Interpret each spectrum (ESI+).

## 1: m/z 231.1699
55.0548 4
56.9654 2
72.0810 100 C4H10N+ loss of C7H13NO3
73.0843 7
84.9597 2
86.0964 13 C5H12N+ loss of C6H11NO3
107.0491 2
121.1012 4 C9H13+ loss of C2H10N2O3
127.0414 2
132.1020 4 C6H14NO2+ loss of C5H9NO
149.0711 2
190.0960 3
192.0233 2
208.9542 8
-> Ion C11H23N2O3+, likely [M+H]+ of C11H22N2O3; structure open. Elutes at 2.2 min.
Possible structures for C11H22N2O3 [M+H]+ (probability): 8% Valylleucine, CC(C)CC(NC(=O)C(N)C(C)C)C(=O)O | 5% ValylIsoleucine, CCC(C)C(NC(=O)C(N)C(C)C)C(=O)O | 87% none of these

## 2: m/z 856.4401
70.0654 55 C4H8N+
72.0811 17 C4H10N+
86.0964 12 C5H12N+
127.0866 5 C6H11N2O+
155.0814 59 C7H11N2O2+
186.1234 20 C8H16N3O2+
197.1286 12 C10H17N2O2+
256.1288 16
284.1236 100
285.1271 14
300.1550 5
369.2147 18
397.2076 28
643.3255 7
-> Ion C37H62N9O14+, likely [M+H]+ of C37H61N9O14; structure open. Likely class: Carboxylic acids and derivatives. Elutes at 2.2 min.

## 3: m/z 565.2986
74.0603 17 C3H8NO+
86.0965 98 C5H12N+
101.0710 15 C4H9N2O+
120.0807 25 C8H10N+
157.1336 11 C8H17N2O+
189.1233 23 C8H17N2O3+
205.0971 13 C11H13N2O2+
221.1285 100 C12H17N2O2+
222.1324 10
249.1232 49 C13H17N2O3+
306.1440 69 C15H20N3O4+
349.1871 14
359.1713 11
377.1821 43 C18H25N4O5+ loss of C8H16N2O3
-> Ion C26H41N6O8+, likely [M+H]+ of C26H40N6O8; structure open. Likely class: Polypeptides. Elutes at 2.3 min.

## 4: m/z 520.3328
70.0654 4
72.0810 4
84.0808 8
86.0965 19
87.0442 10 C4H7O2+
89.0598 100 C4H9O2+
120.0807 9
129.1021 13
133.0859 63 C6H13O3+
167.0820 6
177.1122 16 C8H17O4+
214.1010 4
447.3460 4
503.3061 6 C22H47O12+ loss of NH3
-> Composition C22H50NO12+; not identified further. Elutes at 2.4 min.

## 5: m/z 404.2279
81.0701 10 C6H9+
86.0965 8 C5H12N+
161.1326 8 C12H17+
180.1747 8 C12H22N+
206.1537 10 C13H20NO+ loss of C6H14O7
224.1646 82 C13H22NO2+ loss of C6H12O6
225.1682 13
242.1751 100 C13H24NO3+ loss of C6H10O5
243.1787 16
270.1698 17 C14H24NO4+ loss of C5H10O4
288.1800 37 C14H26NO5+ loss of C5H8O3
322.2012 7 C18H28NO4+ loss of CH6O4
386.2178 8 C19H32NO7+ loss of H2O
404.2280 31 C19H34NO8+ (precursor)
-> Ion C19H34NO8+, likely [M+H]+ of C19H33NO8; structure open. Elutes at 2.5 min.

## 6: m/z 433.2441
70.0654 100 C4H8N+
71.0690 5
72.0810 13 C4H10N+
84.0808 5 C5H10N+
86.0965 43 C5H12N+
120.0808 31 C8H10N+
183.1492 27 C10H19N2O+
211.1441 22 C11H19N2O2+
217.1338 30 C13H17N2O+
223.1078 23 C11H15N2O3+
245.1279 13 C14H17N2O2+ loss of C8H16N2O3
320.1602 39 C16H22N3O4+ loss of C6H11NO
321.1628 7
433.2466 15 C22H33N4O5+ (precursor)
-> Ion C22H33N4O5+, likely [M+H]+ of C22H32N4O5; structure open. Likely class: Polypeptides. Elutes at 2.5 min.
Possible structures for C22H32N4O5 [M+H]+ (probability): 13% CCC(C)C(N)C(=O)N1CCCC1C(=O)NC(Cc1ccccc1)C(=O)NCC(=O)O (in silico) | 7% CC(C)CC(N)C(=O)N1CCCC1C(=O)NC(Cc1ccccc1)C(=O)NCC(=O)O (in silico) | 80% none of these

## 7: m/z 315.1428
71.0494 15 C4H7O+
93.0699 18 C7H9+
99.0440 11 C5H7O2+
117.0698 9 C9H9+ loss of C6H14O7
119.0856 7 C9H11+ loss of C6H12O7
135.0804 61 C9H11O+ loss of C6H12O6
136.0838 5
139.0753 22 C8H11O2+ loss of C7H12O5
153.0910 45 C9H13O2+ loss of C6H10O5
163.0754 24 C10H11O2+ loss of C5H12O5
181.0859 100 C10H13O3+ loss of C5H10O4
182.0892 12
199.0964 64 C10H15O4+ loss of C5H8O3
200.0998 8
-> Composition C15H23O7+; not identified further. This ion alone may not settle the call. Elutes at 2.6 min.

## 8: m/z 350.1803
93.0698 6 C7H9+
99.0439 4
117.0698 4
119.0855 4 C9H11+
135.0803 32 C9H11O+
139.0752 11 C8H11O2+
153.0910 30 C9H13O2+ loss of C6H15NO6
163.0753 13 C10H11O2+ loss of C5H17NO6
181.0858 100 C10H13O3+ loss of C5H15NO5
182.0892 12
199.0963 91 C10H15O4+ loss of C5H13NO4
200.0997 12
217.1070 4 C10H17O5+ loss of C5H11NO3
315.1428 18 C15H23O7+ loss of H2O + NH3
-> Ion C15H28NO8+, likely [M+NH4]+ of C15H24O8; structure open. Elutes at 2.6 min.

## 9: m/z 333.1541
71.0495 5 C4H7O+
93.0699 11 C7H9+
107.0854 5 C8H11+
119.0855 5 C9H11+
135.0804 46 C9H11O+ loss of C6H14O7
136.0837 5
139.0752 15 C8H11O2+ loss of C7H14O6
153.0910 38 C9H13O2+ loss of C6H12O6
154.0944 5
163.0754 15 C10H11O2+ loss of C5H14O6
181.0859 100 C10H13O3+ loss of C5H12O5
182.0894 14
199.0964 71 C10H15O4+ loss of C5H10O4
200.0999 9
-> Ion C15H25O8+, likely [M+H]+ of C15H24O8; structure open. Elutes at 2.6 min.

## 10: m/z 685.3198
72.0811 100 C4H10N+
84.0444 36 C4H6NO+
86.0964 70 C5H12N+
102.0548 74 C4H8NO2+
136.0755 60 C8H10NO+
183.1129 23 C9H15N2O2+
246.1234 48 C13H16N3O2+
247.1074 87 C13H15N2O3+
264.1328 33
274.1187 28 C14H16N3O3+
275.1026 37
292.1286 30 C14H18N3O4+
404.1444 37 C19H22N3O7+
421.1716 29 C19H25N4O7+
-> Ion C33H45N6O10+, likely [M+H]+ of C33H44N6O10; structure open. Likely class: Carboxylic acids and derivatives. Elutes at 2.6 min.
Possible structures for C33H44N6O10 [M+H]+ (probability): 23% CC(C)C(NC(=O)C(CCC(=O)O)NC(=O)C(Cc1ccc(O)cc1)NC(=O)C(N)CCC(N)=O)C(=O)NC(Cc1ccccc1)C(=O)O (in silico) | 77% none of these

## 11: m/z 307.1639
124.0757 10 C7H10NO+ loss of C9H13NO3
126.0913 4
136.0756 13 C8H10NO+ loss of C8H13NO3
138.0912 28 C8H12NO+ loss of C8H11NO3
139.0949 2
152.0707 14 C8H10NO2+ loss of C8H13NO2
164.0706 100 C9H10NO2+ loss of C7H13NO2
165.0741 10
166.0863 5 C9H12NO2+ loss of C7H11NO2
170.0812 3
182.0811 24 C9H12NO3+ loss of C7H11NO
183.0849 2
184.0973 3
289.1538 3
-> Composition C16H23N2O4+; not identified further. Elutes at 2.6 min.

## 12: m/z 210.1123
95.0855 4 C7H11+ loss of C4H5NO3
96.0807 4
123.0804 7 C8H11O+ loss of C3H5NO2
124.0757 100 C7H10NO+ loss of C4H6O2
125.0789 10
150.0664 8
152.0067 7
164.1070 21 C10H14NO+ loss of CH2O2
165.0908 8 C10H13O2+ loss of CH3NO
167.0942 3
168.0768 9
168.1008 4
192.1018 15 C11H14NO2+ loss of H2O
210.1124 39 C11H16NO3+ (precursor)
-> Composition C11H16NO3+; not identified further. Elutes at 2.6 min.

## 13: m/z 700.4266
70.0654 100 C4H8N+
72.0811 61 C4H10N+
86.0965 66 C5H12N+
140.0681 18
157.0975 23 C7H13N2O2+
157.1330 16 C8H17N2O+
169.1335 95 C9H17N2O+
185.0921 24 C8H13N2O3+
185.1281 17 C9H17N2O2+
197.1283 46 C10H17N2O2+
233.1494 32
284.1598 21 C13H22N3O4+
298.1754 19
429.2712 48
-> Ion C32H58N7O10+, likely [M+H]+ of C32H57N7O10; structure open. Elutes at 2.7 min.

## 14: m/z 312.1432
81.0701 9 C6H9+
93.0697 6 C7H9+
95.0857 7 C7H11+
124.0758 100 C7H10NO+ loss of C8H12O5
138.0914 18 C8H12NO+ loss of C7H10O5
166.0863 20 C9H12NO2+ loss of C6H10O4
185.1322 6 C14H17+ loss of CH5NO6
220.9050 6
234.1125 17 C13H16NO3+ loss of C2H6O3
248.8999 15
288.9279 6
294.1328 20 C15H20NO5+ loss of H2O
295.2048 26
312.1431 20 C15H22NO6+ (precursor)
-> Composition C15H22NO6+; not identified further. Elutes at 2.7 min.
Possible structures for C15H21NO6 [M+H]+ (probability): 13% Domoic acid, CC(=CC=CC(C)C(=O)O)C1CNC(C(=O)O)C1CC(=O)O | 87% none of these

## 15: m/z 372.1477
70.0655 18 C4H8N+
86.0965 20 C5H12N+
120.0807 5 C8H10N+
126.0218 16 C2H8NO3S+
136.0754 6 C8H10NO+
151.0754 100 C9H11O2+
152.0793 8
157.1342 9
164.0709 6 C9H10NO2+
187.1088 6
229.1224 6 C15H17O2+ loss of C2H9NO4S
234.0788 7 C9H16NO4S+ loss of C8H10O2
247.1329 18 C15H19O3+ loss of C2H7NO3S
372.1471 6 C17H26NO6S+ (precursor)
-> Ion C17H26NO6S+, likely [M+H]+ of C17H25NO6S; structure open. Likely class: Benzopyrans. Elutes at 2.8 min.
Possible structures for C17H25NO6S [M+H]+ (probability): 17% Cc1c(O)cc2c(c1C)OC(C)(CCC(=O)NCCS(=O)(=O)O)CC2 (in silico) | 83% none of these

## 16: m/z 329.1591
93.0700 25 C7H9+
111.0440 32 C6H7O2+
121.1012 26 C9H13+
131.0854 54 C10H11+ loss of C6H14O7
135.0804 82 C9H11O+ loss of C7H14O6
139.0753 28 C8H11O2+ loss of C8H14O5
149.0960 61 C10H13O+ loss of C6H12O6
153.0910 95 C9H13O2+ loss of C7H12O5
167.1064 35 C10H15O2+ loss of C6H10O5
177.0908 96 C11H13O2+ loss of C5H12O5
181.0859 99 C10H13O3+ loss of C6H12O4
195.1013 100 C11H15O3+ loss of C5H10O4
199.0958 50 C10H15O4+ loss of C6H10O3
213.1119 89 C11H17O4+ loss of C5H8O3
-> Precursor ion composition C16H25O7+; no structure assigned. Elutes at 2.8 min.

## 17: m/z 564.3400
70.0654 14 C4H8N+
72.0810 100 C4H10N+
86.0965 28 C5H12N+
120.0808 11 C8H10N+
166.0865 4
171.1492 17 C9H19N2O+
173.1283 14 C8H17N2O2+
183.1127 32 C9H15N2O2+
199.1434 12 C10H19N2O2+
201.1229 20 C9H17N2O3+
232.0713 4
265.1538 10 C14H21N2O3+
282.1802 38 C14H24N3O3+
300.1926 11 C14H26N3O4+
-> Composition C28H46N5O7+; not identified further. Elutes at 2.8 min.

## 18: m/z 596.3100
70.0654 100 C4H8N+
86.0965 10 C5H12N+
120.0806 15 C8H10N+
126.0221 5
136.0756 27 C8H10NO+
217.1336 50 C13H17N2O+
218.1371 5
223.1078 21 C11H15N2O3+
245.1283 32 C14H17N2O2+
246.1322 5
249.1598 11 C14H21N2O2+
277.1549 5 C15H21N2O3+
320.1600 83 C16H22N3O4+
321.1633 13
-> Ion C31H42N5O7+, likely [M+H]+ of C31H41N5O7; structure open. Likely class: Polypeptides. Elutes at 2.8 min.
Possible structures for C31H41N5O7 [M+H]+ (probability): 16% CCC(C)C(NC(=O)C(N)Cc1ccc(O)cc1)C(=O)N1CCCC1C(=O)NC(Cc1ccccc1)C(=O)NCC(=O)O (in silico) | 3% CC(C)CC(NC(=O)C(N)Cc1ccc(O)cc1)C(=O)N1CCCC1C(=O)NC(Cc1ccccc1)C(=O)NCC(=O)O (in silico) | 81% none of these

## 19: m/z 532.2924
70.0654 14 C4H8N+
72.0810 15 C4H10N+
86.0964 32 C5H12N+
126.0219 100 C2H8NO3S+
208.0639 43 C7H14NO4S+
211.1475 17 C16H19+
225.1642 11 C17H21+
317.2263 13 C24H29+
335.2366 56 C24H31O+ loss of C2H15NO7S
336.2387 18
353.2488 27
460.2539 23 C26H38NO4S+ loss of H8O4
478.2618 48 C26H40NO5S+ loss of 3 H2O
479.2659 21
-> Composition C26H46NO8S+; not identified further. Likely class: Steroids and steroid derivatives. Elutes at 2.9 min.

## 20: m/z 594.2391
119.0855 9
126.0219 100 C2H8NO3S+
133.1011 12 C10H13+
208.0637 21 C7H14NO4S+
211.1478 12 C16H19+
225.1638 14 C17H21+
229.1586 21 C16H21O+
243.1741 23 C17H23O+
335.2365 37 C24H31O+
336.2389 12
353.2475 66 C24H33O2+
354.2504 19
478.2619 81 C22H40NO10+ loss of C4H4S2
479.2650 30
-> Level 3: related to the [M+H]+ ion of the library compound, CC(CCC(=O)NCCS(=O)(=O)O)C1CCC2C3CCC4CC(OS(=O)(=O)O)CCC4(C)C3CC(O)C12C, with +O -H2 (+13.9793 Da). That gives C26H43NO10S2 ([M+H]+). Treat the relationship as a lead only. Elutes at 2.9 min.

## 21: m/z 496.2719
119.0855 11 C9H11+
126.0219 100 C2H8NO3S+
133.1011 16 C10H13+
208.0637 25 C7H14NO4S+
211.1479 14 C16H19+
225.1638 15 C17H21+
229.1584 23 C16H21O+
243.1741 26 C17H23O+
335.2365 29 C24H31O+ loss of C2H11NO5S
336.2399 10
353.2477 55 C24H33O2+ loss of C2H9NO4S
354.2512 15
478.2620 46 C26H40NO5S+ loss of H2O
479.2638 14
-> Composition C26H42NO6S+; not identified further. Likely class: Steroids and steroid derivatives. Elutes at 2.9 min.

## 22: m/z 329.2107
105.0699 19 C8H9+
107.0856 16 C8H11+
131.0856 16 C10H11+ loss of C11H18O3
133.1012 16 C10H13+ loss of C11H16O3
145.1012 35 C11H13+ loss of C10H16O3
147.1168 26 C11H15+ loss of C10H14O3
159.1169 39 C12H15+ loss of C9H14O3
173.1326 21 C13H17+ loss of C8H12O3
191.1066 19
253.1949 18
265.1950 23 C20H25+ loss of CH2O2 + H2O
311.1998 68 C21H27O2+ loss of H2O
312.2033 20
329.2123 100 C21H29O3+ (precursor)
-> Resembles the [M+H-H2O]+ spectrum of Gitoxigenin (CC12CCC(O)CC1CCC1C2CCC2(C)C(C3=CC(=O)OC3)C(O)CC12O, m/z 373.2373); the precursor differs by -C2H4O. That gives C21H29O3+. The link is tentative. Elutes at 2.9 min.

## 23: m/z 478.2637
86.0965 16 C5H12N+
123.0801 16 C8H11O+
126.0218 100 C2H8NO3S+
133.1012 18 C10H13+
149.0962 12 C10H13O+
208.0639 22 C7H14NO4S+
211.1479 16 C16H19+
225.1639 13 C17H21+
229.1590 18 C16H21O+
243.1736 24 C17H23O+
335.2359 40 C24H31O+ loss of C2H9NO4S
353.2473 60 C24H33O2+ loss of C2H7NO3S
354.2500 18
478.2622 47 C26H40NO5S+ (precursor)
-> Composition C26H40NO5S+; not identified further. May be an in-source fragment. Elutes at 2.9 min.

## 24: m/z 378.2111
125.0596 12 C7H9O2+
145.1011 11 C11H13+
163.1117 32 C11H15O+
167.1067 9 C10H15O2+
173.0960 9 C12H13O+
181.1222 17 C11H17O2+ loss of C6H15NO6
191.1065 59 C12H15O2+ loss of C5H17NO6
192.1099 8
209.1171 75
210.1204 9
227.1278 100 C12H19O4+ loss of C5H13NO4
228.1311 15
325.1641 10 C17H25O6+ loss of 2 H2O + NH3
343.1751 15 C17H27O7+ loss of H2O + NH3
-> Ion C17H32NO8+, likely [M+NH4]+ of C17H28O8; structure open. Elutes at 3.1 min.

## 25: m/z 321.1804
55.0547 9 C4H7+
83.0856 19 C6H11+
108.0807 56 C7H10N+
126.0913 45 C7H12NO+ loss of C10H13NO3
136.0757 18 C8H10NO+ loss of C9H15NO3
150.0914 81 C9H12NO+ loss of C8H13NO3
168.1019 100 C9H14NO2+ loss of C8H11NO2
169.1055 10
178.0862 61 C10H12NO2+ loss of C7H13NO2
196.0967 30 C10H14NO3+ loss of C7H11NO
275.1750 36 C16H23N2O2+ loss of CH2O2
293.1855 9 C16H25N2O3+ loss of CO
303.1695 32 C17H23N2O3+ loss of H2O
321.1806 10 C17H25N2O4+ (precursor)
-> Ion C17H25N2O4+, likely [M+H]+ of C17H24N2O4; structure open. Elutes at 3.1 min.

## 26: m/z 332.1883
81.0701 36 C6H9+
95.0855 40 C7H11+
121.0646 20 C8H9O+
149.1324 33 C11H17+ loss of C5H13NO4S
159.1167 25 C12H15+ loss of C4H15NO4S
173.1324 61 C13H17+ loss of C3H13NO4S
191.1429 44 C13H19O+ loss of C3H11NO3S
201.1273 47 C14H17O+ loss of C2H13NO3S
209.1537 35 C13H21O2+ loss of C3H9NO2S
219.1381 100 C14H19O2+ loss of C2H11NO2S
237.1486 81 C14H21O3+ loss of C2H9NOS
255.1589 91 C14H23O4+ loss of C2H7NS
315.1612 50 C16H27O4S+ loss of NH3
332.1875 22 C16H30NO4S+ (precursor)
-> Composition C16H30NO4S+; not identified further. Elutes at 3.2 min.

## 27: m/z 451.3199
81.0700 69 C6H9+
95.0855 87 C7H11+
99.0803 59 C6H11O+
109.1012 72 C8H13+
119.0854 77 C9H11+
121.1012 58 C9H13+
145.1011 79 C11H13+
159.1168 93 C12H15+
173.1319 64 C13H17+
187.1479 66 C14H19+
189.1636 100 C14H21+
199.1485 71 C15H19+
201.1636 78 C15H21+
451.3232 92 C30H43O3+ (precursor)
-> Composition C30H43O3+; not identified further. Likely class: Prenol lipids. Elutes at 3.3 min.

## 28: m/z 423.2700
119.0856 22 C9H11+
126.0219 53
135.0804 34 C9H11O+
181.0860 47 C10H13O3+
211.1483 22 C16H19+
323.2364 42 C23H31O+ loss of CH8O5
341.2472 36 C23H33O2+ loss of CH6O4
351.2318 75 C24H31O2+ loss of H8O4
352.2365 23
359.2576 57 C23H35O3+ loss of CH2O2 + H2O
369.2422 100 C24H33O3+ loss of 3 H2O
370.2457 30
387.2527 46 C24H35O4+ loss of 2 H2O
405.2638 33 C24H37O5+ loss of H2O
-> Ion C24H39O6+, likely [M+H]+ of C24H38O6; structure open. Likely class: Steroids and steroid derivatives. Elutes at 3.3 min.

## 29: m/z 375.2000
81.0701 19 C6H9+
93.0699 19 C7H9+
95.0855 22 C7H11+
121.0648 40 C8H9O+
135.1166 14 C10H15+
145.1009 15 C11H13+
153.1275 24 C10H17O+
159.1173 29 C12H15+
177.1274 47 C12H17O+ loss of C6H14O7
187.1116 26 C13H15O+ loss of C5H16O7
195.1381 21 C12H19O2+ loss of C6H12O6
205.1222 78 C13H17O2+ loss of C5H14O6
223.1331 51 C13H19O3+ loss of C5H12O5
241.1434 100 C13H21O4+ loss of C5H10O4
-> Ion formula probably C18H31O8+. This ion alone may not settle the call. Elutes at 3.3 min.

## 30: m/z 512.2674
70.0653 7 C4H8N+
81.0701 8 C6H9+
86.0965 8 C5H12N+
95.0856 10 C7H11+
107.0856 9 C8H11+
109.1010 19 C8H13+
126.0218 100 C2H8NO3S+
133.1014 7 C10H13+
145.1010 10 C11H13+
147.1169 8 C11H15+
180.1016 22 C10H14NO2+
387.2526 80 C24H35O4+ loss of C2H7NO3S
388.2552 21
512.2662 10 C26H42NO7S+ (precursor)
-> Composition C26H42NO7S+; not identified further. Elutes at 3.4 min.

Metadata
Sample origin: Mus musculus
Instrument: Q Exactive
Preparation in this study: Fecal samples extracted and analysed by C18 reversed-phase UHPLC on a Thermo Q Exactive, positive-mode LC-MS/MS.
Latitude and longitude as deposited: 42.06 N, 87.67 W
Material: feces
Time: before sleep disruption
Strain: C57BL/6N
Method: C18 RP UHPLC, Q Exactive, positive mode
Medium: high-fat diet
Treatment: control (no sleep disruption)
Data set: ONR MouseStudy
